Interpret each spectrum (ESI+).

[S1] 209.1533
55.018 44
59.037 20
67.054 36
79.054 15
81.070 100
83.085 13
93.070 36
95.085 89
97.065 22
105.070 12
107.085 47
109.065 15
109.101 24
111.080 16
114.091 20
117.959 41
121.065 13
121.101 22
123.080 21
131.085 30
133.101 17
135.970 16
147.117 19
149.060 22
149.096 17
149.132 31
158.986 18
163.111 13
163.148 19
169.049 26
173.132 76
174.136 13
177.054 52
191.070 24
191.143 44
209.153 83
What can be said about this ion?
The ion is C13H21O2+. Confidence 1.00. Retention 502 s.
Annotated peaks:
  55.018 = C3H3O+
  67.054 = C5H7+
  79.054 = C6H7+
  81.070 = C6H9+
  83.085 = C6H11+
  93.070 = C7H9+
  95.085 = C7H11+
  97.065 = C6H9O+
  105.070 = C8H9+
  107.085 = C8H11+
  109.065 = C7H9O+
  109.101 = C8H13+
  111.080 = C7H11O+ loss of C6H10O
  121.065 = C8H9O+ loss of C5H12O
  121.101 = C9H13+ loss of C4H8O2
  123.080 = C8H11O+ loss of C5H10O
  131.085 = C10H11+ loss of C3H10O2
  133.101 = C10H13+ loss of C3H8O2
  147.117 = C11H15+ loss of C2H6O2
  149.096 = C10H13O+ loss of C3H8O
  149.132 = C11H17+ loss of C2H4O2
  163.111 = C11H15O+ loss of C2H6O
  163.148 = C12H19+ loss of CH2O2
  173.132 = C13H17+ loss of 2 H2O
  191.143 = C13H19O+ loss of H2O
  209.153 = C13H21O2+ precursor

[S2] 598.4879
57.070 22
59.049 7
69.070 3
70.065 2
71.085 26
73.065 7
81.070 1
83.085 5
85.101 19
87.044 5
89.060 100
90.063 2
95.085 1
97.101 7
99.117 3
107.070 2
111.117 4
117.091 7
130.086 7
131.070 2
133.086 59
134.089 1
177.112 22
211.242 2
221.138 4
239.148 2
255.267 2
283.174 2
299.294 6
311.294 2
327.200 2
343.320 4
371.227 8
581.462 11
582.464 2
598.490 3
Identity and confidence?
The ion is C31H68NO9+. Class: Organooxygen compounds. Confidence 1.00. Retention 502 s.
Annotated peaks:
  57.070 = C4H9+
  59.049 = C3H7O+
  71.085 = C5H11+
  73.065 = C4H9O+
  83.085 = C6H11+
  85.101 = C6H13+
  87.044 = C4H7O2+
  97.101 = C7H13+
  117.091 = C6H13O2+
  299.294 = C19H39O2+
  371.227 = C16H35O9+
  581.462 = C31H65O9+ loss of NH3
  598.490 = C31H68NO9+ precursor

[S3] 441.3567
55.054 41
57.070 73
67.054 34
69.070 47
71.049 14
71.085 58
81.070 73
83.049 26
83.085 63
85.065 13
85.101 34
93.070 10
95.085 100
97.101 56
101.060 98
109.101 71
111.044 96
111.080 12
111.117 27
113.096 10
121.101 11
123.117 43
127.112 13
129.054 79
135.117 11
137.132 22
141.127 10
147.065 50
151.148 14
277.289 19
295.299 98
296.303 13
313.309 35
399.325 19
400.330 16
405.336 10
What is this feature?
Best ion formula, uncertain: C26H49O5+. Confidence 0.63. Retention 511 s.
Annotated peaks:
  55.054 = C4H7+
  57.070 = C4H9+
  67.054 = C5H7+
  69.070 = C5H9+
  71.049 = C4H7O+
  71.085 = C5H11+
  81.070 = C6H9+
  83.049 = C5H7O+
  83.085 = C6H11+
  85.065 = C5H9O+
  85.101 = C6H13+
  93.070 = C7H9+
  95.085 = C7H11+
  97.101 = C7H13+
  101.060 = C5H9O2+
  109.101 = C8H13+
  111.044 = C6H7O2+
  111.080 = C7H11O+
  111.117 = C8H15+
  113.096 = C7H13O+
  121.101 = C9H13+
  123.117 = C9H15+
  127.112 = C8H15O+
  129.054 = C6H9O3+
  135.117 = C10H15+
  137.132 = C10H17+
  141.127 = C9H17O+
  147.065 = C6H11O4+
  151.148 = C11H19+
  277.289 = C20H37+
  295.299 = C20H39O+
  313.309 = C20H41O2+
  405.336 = C26H45O3+ loss of 2 H2O

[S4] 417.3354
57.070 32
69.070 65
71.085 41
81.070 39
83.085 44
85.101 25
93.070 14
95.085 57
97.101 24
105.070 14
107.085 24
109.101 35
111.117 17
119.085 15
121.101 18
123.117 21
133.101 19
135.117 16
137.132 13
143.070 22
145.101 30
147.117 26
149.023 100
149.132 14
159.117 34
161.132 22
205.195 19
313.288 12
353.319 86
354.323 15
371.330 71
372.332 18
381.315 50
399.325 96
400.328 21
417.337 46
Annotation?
The ion is C27H45O3+. Class: Steroids and steroid derivatives. Confidence 1.00. Retention 504 s.
Annotated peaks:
  57.070 = C4H9+
  69.070 = C5H9+
  71.085 = C5H11+
  81.070 = C6H9+
  83.085 = C6H11+
  85.101 = C6H13+
  93.070 = C7H9+
  95.085 = C7H11+
  97.101 = C7H13+
  105.070 = C8H9+
  107.085 = C8H11+
  109.101 = C8H13+
  111.117 = C8H15+
  119.085 = C9H11+
  121.101 = C9H13+
  123.117 = C9H15+
  133.101 = C10H13+
  135.117 = C10H15+
  137.132 = C10H17+
  143.070 = C7H11O3+
  145.101 = C11H13+
  147.117 = C11H15+
  149.023 = C8H5O3+
  149.132 = C11H17+
  159.117 = C12H15+
  161.132 = C12H17+
  205.195 = C15H25+
  313.288 = C23H37+
  353.319 = C26H41+ loss of CH2O2 + H2O
  371.330 = C26H43O+ loss of CH2O2
  381.315 = C27H41O+ loss of 2 H2O
  399.325 = C27H43O2+ loss of H2O
  417.337 = C27H45O3+ precursor

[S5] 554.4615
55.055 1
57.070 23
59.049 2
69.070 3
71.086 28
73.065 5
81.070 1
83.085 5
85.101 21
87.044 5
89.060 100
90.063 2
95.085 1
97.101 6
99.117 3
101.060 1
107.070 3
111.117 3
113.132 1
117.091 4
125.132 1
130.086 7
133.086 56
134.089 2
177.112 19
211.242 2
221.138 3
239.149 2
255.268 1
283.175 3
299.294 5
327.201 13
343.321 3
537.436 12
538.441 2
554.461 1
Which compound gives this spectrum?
The ion is C29H64NO8+. Class: Organooxygen compounds. Confidence 1.00. Retention 503 s.
Annotated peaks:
  57.070 = C4H9+
  71.086 = C5H11+
  73.065 = C4H9O+
  83.085 = C6H11+
  85.101 = C6H13+
  87.044 = C4H7O2+
  97.101 = C7H13+
  117.091 = C6H13O2+
  299.294 = C19H39O2+
  327.201 = C14H31O8+
  537.436 = C29H61O8+ loss of NH3
  554.461 = C29H64NO8+ precursor

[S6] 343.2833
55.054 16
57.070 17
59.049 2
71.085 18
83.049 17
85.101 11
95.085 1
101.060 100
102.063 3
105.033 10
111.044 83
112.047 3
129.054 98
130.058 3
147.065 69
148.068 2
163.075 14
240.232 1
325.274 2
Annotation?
C20H39O4+; most likely C20H38O4 as [M+H]+. No structure assigned. Confidence 0.99. Retention 506 s.
Chance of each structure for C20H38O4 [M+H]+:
  6-oxo-6-tetradecoxyhexanoic acid, CCCCCCCCCCCCCCOC(=O)CCCCC(=O)O 45%
  6-(12-methyltridecoxy)-6-oxohexanoic acid, CC(C)CCCCCCCCCCCOC(=O)CCCCC(=O)O 5%
  none of these 50%
Annotated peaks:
  55.054 = C4H7+
  57.070 = C4H9+
  71.085 = C5H11+
  83.049 = C5H7O+
  85.101 = C6H13+
  101.060 = C5H9O2+
  105.033 = C7H5O+
  111.044 = C6H7O2+
  129.054 = C6H9O3+
  147.065 = C6H11O4+

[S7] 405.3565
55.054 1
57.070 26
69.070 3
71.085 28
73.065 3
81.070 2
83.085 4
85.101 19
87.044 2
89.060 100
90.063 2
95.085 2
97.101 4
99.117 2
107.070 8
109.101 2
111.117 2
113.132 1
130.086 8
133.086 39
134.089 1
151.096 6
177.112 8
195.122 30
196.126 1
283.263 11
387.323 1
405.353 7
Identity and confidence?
C23H49O5+; most likely C23H48O5 as [M+H]+. No structure assigned. Class: Organooxygen compounds. Confidence 0.99. Retention 509 s.
Chance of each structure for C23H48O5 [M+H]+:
  2-[2-[2-(2-pentadecoxyethoxy)ethoxy]ethoxy]ethanol, CCCCCCCCCCCCCCCOCCOCCOCCOCCO 30%
  CC(C)CCCC(C)CCCC(C)CCOCCOCCOCCOCCO 4%
  none of these 66%
Annotated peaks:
  57.070 = C4H9+
  71.085 = C5H11+
  85.101 = C6H13+
  107.070 = C4H11O3+
  151.096 = C6H15O4+
  195.122 = C8H19O5+
  405.353 = C23H49O5+ precursor

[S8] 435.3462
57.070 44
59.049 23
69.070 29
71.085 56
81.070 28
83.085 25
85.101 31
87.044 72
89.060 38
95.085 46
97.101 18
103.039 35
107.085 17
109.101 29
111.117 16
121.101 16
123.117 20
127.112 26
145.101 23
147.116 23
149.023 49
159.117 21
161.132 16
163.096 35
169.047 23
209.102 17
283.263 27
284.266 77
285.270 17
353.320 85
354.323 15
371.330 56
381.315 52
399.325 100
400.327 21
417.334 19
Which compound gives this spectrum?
C27H47O4+; most likely C27H46O4 as [M+H]+. No structure assigned. Confidence 0.97. Retention 504 s.
Annotated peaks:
  57.070 = C4H9+
  59.049 = C3H7O+
  69.070 = C5H9+
  71.085 = C5H11+
  81.070 = C6H9+
  83.085 = C6H11+
  85.101 = C6H13+
  87.044 = C4H7O2+
  95.085 = C7H11+
  97.101 = C7H13+
  103.039 = C4H7O3+
  107.085 = C8H11+
  109.101 = C8H13+
  111.117 = C8H15+
  121.101 = C9H13+
  123.117 = C9H15+
  127.112 = C8H15O+
  145.101 = C11H13+
  147.116 = C11H15+
  149.023 = C8H5O3+
  159.117 = C12H15+
  161.132 = C12H17+
  163.096 = C7H15O4+
  283.263 = C18H35O2+
  353.320 = C26H41+ loss of CH6O4
  371.330 = C26H43O+ loss of CH2O2 + H2O
  381.315 = C27H41O+ loss of 3 H2O
  399.325 = C27H43O2+ loss of 2 H2O
  417.334 = C27H45O3+ loss of H2O

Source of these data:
Source given for the study: built environment
Acquired on: Q Exactive
Surface location: stair_handrail
Material: metal surface swab
Setting: research building
Extract: 50% ethanol
Method: C18 positive ESI Q Exactive Plus
Project: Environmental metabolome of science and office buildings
Tags: built environment
